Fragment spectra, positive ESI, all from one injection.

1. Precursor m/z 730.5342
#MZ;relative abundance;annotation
99.0804;12;C6H11O+
149.1043;11;
149.1369;12;
163.1417;10;
164.0087;13;
184.0722;100;
185.0827;11;
191.1819;11;
201.0920;11;C13H13O2+
223.2051;11;C15H27O+
237.0724;10;
589.5247;26;
590.5266;36;C34H73NO4P+
591.5209;24;
592.5314;18;C37H70NO4+
593.5508;11;C38H73O4+
617.5281;26;C36H74O5P+
618.5062;16;
Interpretation: [M+H]+ of PC 32:2, C40H76NO8P (rule-based lipid annotation). Retention 629 s.

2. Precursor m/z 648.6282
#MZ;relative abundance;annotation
123.1109;12;
148.8446;13;
157.1995;13;
184.2074;12;C12H26N+
224.0879;13;
252.2699;22;C17H34N+
262.2480;17;
264.2677;100;C18H34N+
265.2721;40;
282.2782;37;C18H36NO+
505.2545;12;
575.3829;11;
579.0842;12;
591.4868;13;
609.0339;11;
632.5190;11;
646.4735;11;
646.6184;21;
Interpretation: ceramide; Cer 18:1;O2/24:1; C42H81NO3; [M+H]+. Double-bond positions are not determined. Retention 621 s.

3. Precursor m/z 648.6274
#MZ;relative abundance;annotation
143.1048;11;
157.1203;10;
196.8718;11;
197.0755;11;
199.1487;11;C15H19+
250.2525;10;C17H32N+
252.2646;12;
264.2687;100;C18H34N+
265.2738;20;
267.1967;11;C16H27O3+
280.2690;10;
282.2806;41;C18H36NO+
283.2841;15;
463.3690;12;
528.3408;10;
589.4147;11;
631.6395;10;
643.9742;11;
Interpretation: Cer 18:1;O2/24:1, C42H81NO3, [M+H]+; ceramide by its class-specific fragments. Retention 591 s.

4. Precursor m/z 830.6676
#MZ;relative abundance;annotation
57.0127;9;
83.0855;15;C6H11+
121.9710;13;
135.1174;10;C10H15+
159.0893;11;
184.0723;100;
185.0758;10;
313.0427;8;
358.2151;9;
412.6985;9;
426.9372;8;
461.7645;8;
599.5194;8;C36H72O4P+
630.5952;10;
688.6166;8;
708.9648;8;
712.5367;11;
813.6747;9;
Interpretation: PC 39:1, C47H92NO8P, [M+H]+; phosphatidylcholine by its class-specific fragments. Retention 478 s.

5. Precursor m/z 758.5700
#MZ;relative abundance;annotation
124.9973;8;
183.0169;7;
184.0725;100;
184.1131;8;C13H14N+
185.0774;9;
200.1093;8;
229.0669;8;
298.1089;6;
340.8939;9;
341.1325;10;
371.1522;6;
385.2207;8;
514.1045;9;
661.6232;6;
669.8964;9;
699.1181;11;
701.3431;9;
703.0077;7;
Interpretation: Ion formula C42H81NO8P+; adduct and structure open. Class: Glycerophospholipids. Estimated probability 0.99. Retention 442 s.

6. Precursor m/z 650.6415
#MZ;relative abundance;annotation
158.8863;14;
224.2395;12;
252.2647;20;
264.2687;100;C18H34N+
265.2727;45;
280.2631;18;C18H34NO+
282.2769;47;C18H36NO+
284.2914;14;
311.1779;12;
354.3653;14;
383.3910;15;C25H51O2+
443.7760;13;
591.4815;12;
591.5831;15;
601.3753;13;
632.6263;19;
647.4238;14;
648.4642;20;
Interpretation: Cer 18:1;O2/24:0, C42H83NO3, [M+H]+; ceramide by its class-specific fragments. Double-bond positions are not determined. Retention 650 s.

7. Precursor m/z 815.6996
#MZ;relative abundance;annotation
58.8937;4;
86.0967;4;C5H12N+
93.0682;4;
104.1051;4;
124.9985;11;
136.1246;4;
184.0733;100;
185.0766;10;
211.2381;4;
213.1637;4;C16H21+
223.1249;4;
290.0641;4;
381.2926;4;
531.1182;4;
577.5184;5;
578.5234;4;C33H73NO4P+
633.5883;4;
675.6311;5;
Interpretation: Level 3: SM 42:1;O2 | C47H95N2O6P | [M+H]+. Sum composition; the individual chains are not resolved. Retention 554 s.

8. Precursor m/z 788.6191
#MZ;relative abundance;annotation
87.0455;14;
117.0943;12;
124.9995;10;C2H6O4P+
184.0739;100;
203.1314;20;
220.1005;14;
265.2539;12;C18H33O+
337.2153;10;
339.2955;10;
364.8715;17;
470.1020;13;
506.2694;11;
576.9910;10;
666.4824;10;
666.5291;17;
667.4957;10;
725.5916;12;
786.6019;11;
Interpretation: PC 36:1, C44H86NO8P, [M+H]+; phosphatidylcholine by its class-specific fragments. Sum composition; the individual chains are not resolved. Retention 461 s.

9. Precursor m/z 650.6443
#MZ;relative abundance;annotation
53.0581;8;
95.0873;8;
111.1236;8;
184.0725;8;
252.2702;6;C17H34N+
261.1484;6;
261.9232;8;
262.2548;8;C18H32N+
264.2681;100;C18H34N+
264.3159;6;
265.2698;29;
282.2806;31;C18H36NO+
283.2762;12;
283.8311;7;
292.3124;6;
310.2915;8;
648.3990;8;
648.4471;8;
Interpretation: Lipid: Cer 18:1;O2/24:0 (C42H83NO3, [M+H]+). Retention 616 s.

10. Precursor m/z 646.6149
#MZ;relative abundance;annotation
96.9214;13;
148.9268;10;
165.0894;12;
212.2094;10;
242.2913;12;
262.2566;34;
263.2531;12;
264.2690;100;C18H34N+
265.2717;18;
280.2574;17;
282.2778;47;C18H36NO+
283.2819;25;
287.1120;12;
368.7961;11;
491.0520;9;
612.3881;10;
632.6779;10;
643.5217;14;
Interpretation: Fragments are those of a ceramide. Mass fits Cer 18:1;O2/24:2, C42H79NO3, as [M+H]+. Retention 667 s.

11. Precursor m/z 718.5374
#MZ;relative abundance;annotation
85.1201;10;
95.0841;10;
121.1033;16;
123.1193;10;
125.0974;11;C8H13O+
141.1260;10;
184.0745;63;
185.0773;22;
219.2078;9;
239.2398;13;
247.2471;12;
311.2553;9;
331.1684;10;
575.5081;58;C37H67O4+
576.5036;28;
577.5161;100;C37H69O4+
578.5195;27;
579.5233;14;
Interpretation: Ion formula C39H77NO8P+; adduct and structure open. Estimated probability 0.99. Retention 504 s.

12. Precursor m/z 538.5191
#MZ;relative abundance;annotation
99.0803;20;C6H11O+
115.0789;14;
119.0751;14;
123.1219;17;
177.1113;13;
242.2762;14;
242.8551;12;
264.2672;100;C18H34N+
265.2722;43;
274.2745;17;C16H36NO2+
282.2762;74;
283.2794;14;
284.2968;15;C18H38NO+
289.0863;13;
299.3010;15;
346.7914;17;
361.2163;12;
535.3132;14;
Interpretation: Fragments are those of a ceramide. Mass fits Cer 18:1;O2/16:0, C34H67NO3, as [M+H]+. Retention 561 s.

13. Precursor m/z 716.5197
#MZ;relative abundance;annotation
70.9009;14;
83.0818;14;
109.0980;14;
115.1314;19;
123.1173;13;C9H15+
136.1197;14;
163.1566;14;
164.1305;13;
184.0732;61;
219.2074;23;
265.2485;25;
275.8401;17;
309.3009;15;
575.4989;100;
576.5022;29;
577.5176;100;C37H69O4+
578.5163;17;C36H68NO4+
579.5180;23;
Interpretation: Ion formula C39H75NO8P+; adduct and structure open. Estimated probability 0.97. Retention 495 s.

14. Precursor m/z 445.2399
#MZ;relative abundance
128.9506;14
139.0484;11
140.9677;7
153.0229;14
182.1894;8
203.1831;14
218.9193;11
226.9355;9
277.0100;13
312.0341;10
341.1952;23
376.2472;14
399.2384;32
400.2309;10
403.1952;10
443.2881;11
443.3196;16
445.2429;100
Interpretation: No annotation. Retention 690 s.

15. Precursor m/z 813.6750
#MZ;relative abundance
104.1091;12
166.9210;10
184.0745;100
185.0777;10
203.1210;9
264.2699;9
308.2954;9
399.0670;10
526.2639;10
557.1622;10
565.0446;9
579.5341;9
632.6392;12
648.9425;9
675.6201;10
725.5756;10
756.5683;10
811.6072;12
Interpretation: No annotation. Retention 488 s.

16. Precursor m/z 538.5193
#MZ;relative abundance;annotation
97.1023;12;C7H13+
110.0952;9;C7H12N+
112.8889;10;
175.0356;11;
240.2664;10;
244.0651;10;
256.2601;16;
264.2680;100;C18H34N+
265.2703;43;
282.2809;38;C18H36NO+
283.2796;23;
315.1501;11;
405.9789;11;
415.1947;13;
437.1976;11;
479.4234;10;
520.5024;11;
536.6025;12;
Interpretation: Level 3: Cer 18:1;O2/16:0 | C34H67NO3 | [M+H]+. Double-bond positions are not determined. Retention 539 s.

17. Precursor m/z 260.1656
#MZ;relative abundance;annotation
59.0696;5;
90.0500;5;
102.9284;5;
105.0345;8;
106.0658;6;
133.0649;5;
146.0610;32;C9H8NO+
147.0686;43;
158.0671;5;
159.0726;8;
162.0600;6;
175.0637;100;
176.0691;16;
188.0710;26;C11H10NO2+ loss of C5H12
189.0760;9;
191.1565;6;
202.0822;5;
260.1638;75;C16H22NO2+ (precursor)
Interpretation: Formula C16H21NO2, ion [M+H]+. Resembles 2-heptyl-3-hydroxy-4(1H)-Quinolone (CCCCCCCc1[nH]c2ccccc2c(=O)c1O) but not peak for peak; possibly an isomer. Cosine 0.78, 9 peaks. Retention 754 s.

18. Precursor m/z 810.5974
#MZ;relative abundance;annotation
105.0686;11;C8H9+
124.9972;10;
184.0729;100;
184.1129;15;C13H14N+
242.8488;11;
264.2768;10;
302.9400;11;
346.9171;11;
372.1674;10;
406.0382;11;
575.5065;12;C37H67O4+
605.2473;10;
607.1747;12;
644.5198;17;
749.3317;11;
751.5561;16;
806.5233;11;
810.6011;17;C46H85NO8P+ (precursor)
Interpretation: [M+H]+ of PC 38:4, C46H84NO8P (rule-based lipid annotation). Sum composition; the individual chains are not resolved. Retention 560 s.

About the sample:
Instrument: maXis
Sample metadata: run type: blank
Title: CF Strains ASM Media
Repository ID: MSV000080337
